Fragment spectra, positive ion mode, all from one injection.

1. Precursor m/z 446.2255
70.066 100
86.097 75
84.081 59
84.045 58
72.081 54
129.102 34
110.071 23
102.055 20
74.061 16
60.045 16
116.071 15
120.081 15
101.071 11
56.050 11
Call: C18H32N5O8+; most likely C18H31N5O8 as [M+H]+. No structure assigned. Confidence 0.90. Elutes at 1.9 min.

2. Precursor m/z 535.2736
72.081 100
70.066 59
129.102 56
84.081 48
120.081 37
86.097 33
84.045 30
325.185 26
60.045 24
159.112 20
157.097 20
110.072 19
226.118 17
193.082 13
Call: C21H39N6O10+; most likely C21H38N6O10 as [M+H]+. No structure assigned. Class: Polypeptides. Confidence 0.92. Elutes at 1.9 min.

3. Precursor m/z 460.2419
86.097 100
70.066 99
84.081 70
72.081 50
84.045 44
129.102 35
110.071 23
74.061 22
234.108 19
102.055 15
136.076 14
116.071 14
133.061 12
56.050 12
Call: C19H34N5O8+; most likely C19H33N5O8 as [M+H]+. No structure assigned. Confidence 0.92. Elutes at 2.0 min.

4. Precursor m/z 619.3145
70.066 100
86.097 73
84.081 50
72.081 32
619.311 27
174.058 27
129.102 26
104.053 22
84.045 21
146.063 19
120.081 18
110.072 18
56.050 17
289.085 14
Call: C26H47N6O9S+; most likely C26H46N6O9S as [M+H]+. No structure assigned. Class: Polypeptides. Confidence 0.94. Elutes at 2.3 min.
Structure candidates for C26H46N6O9S [M+H]+, most likely first: 0.15 CCC(C)C(NC(=O)C(C)NC(=O)C(CC(=O)O)NC(=O)C(CCSC)NC(C)=O)C(=O)NC(CCCCN)C(=O)O (in silico); 0.85 something else

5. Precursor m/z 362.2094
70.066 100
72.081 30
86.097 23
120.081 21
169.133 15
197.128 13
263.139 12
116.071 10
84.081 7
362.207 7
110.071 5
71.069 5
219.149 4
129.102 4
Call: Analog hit: H-Pro-Val-OH | CC(C)C(NC(=O)C1CCCN1)C(=O)O | [M+H]+ | delta +147.0684 | +C9H9NO. Formula C19H27N3O4, [M+H]+. The formula is firmer than the structure. Elutes at 2.3 min.

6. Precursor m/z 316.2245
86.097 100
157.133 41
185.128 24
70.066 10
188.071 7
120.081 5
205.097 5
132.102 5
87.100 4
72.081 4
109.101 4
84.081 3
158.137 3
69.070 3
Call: C15H30N3O4+; most likely C15H29N3O4 as [M+H]+. No structure assigned. Confidence 0.98. Elutes at 2.3 min.
Structure candidates for C15H29N3O4 [M+H]+, most likely first: 0.08 Ala-Ile-Ile, CCC(C)C(NC(=O)C(NC(=O)C(C)N)C(C)CC)C(=O)O; 0.06 Ala-Ile-Leu, CCC(C)C(NC(=O)C(C)N)C(=O)NC(CC(C)C)C(=O)O; 0.05 Ala-Leu-Ile, CCC(C)C(NC(=O)C(CC(C)C)NC(=O)C(C)N)C(=O)O; 0.03 Ala-Leu-Leu, CC(C)CC(NC(=O)C(CC(C)C)NC(=O)C(C)N)C(=O)O; 0.78 something else

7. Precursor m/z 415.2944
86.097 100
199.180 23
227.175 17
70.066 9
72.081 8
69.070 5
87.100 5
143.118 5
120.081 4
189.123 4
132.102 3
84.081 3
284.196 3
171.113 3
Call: C20H39N4O5+; most likely C20H38N4O5 as [M+H]+. No structure assigned. Class: Polypeptides. Confidence 0.97. Elutes at 2.4 min.

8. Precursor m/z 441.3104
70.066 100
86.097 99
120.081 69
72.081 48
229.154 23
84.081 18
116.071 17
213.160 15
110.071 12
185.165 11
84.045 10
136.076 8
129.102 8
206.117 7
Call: C22H41N4O5+; most likely C22H40N4O5 as [M+H]+. No structure assigned. Confidence 0.97. Elutes at 2.4 min.

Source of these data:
Organism or sample type: Mus musculus
Acquired on: Q Exactive Plus
Preparation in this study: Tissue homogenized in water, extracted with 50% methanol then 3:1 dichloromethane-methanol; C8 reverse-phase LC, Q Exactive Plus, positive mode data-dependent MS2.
Time: 10 days of treatment
Intestine segment position: B
Treatment: benznidazole
Health: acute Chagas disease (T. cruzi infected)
Material: large intestine tissue
Title: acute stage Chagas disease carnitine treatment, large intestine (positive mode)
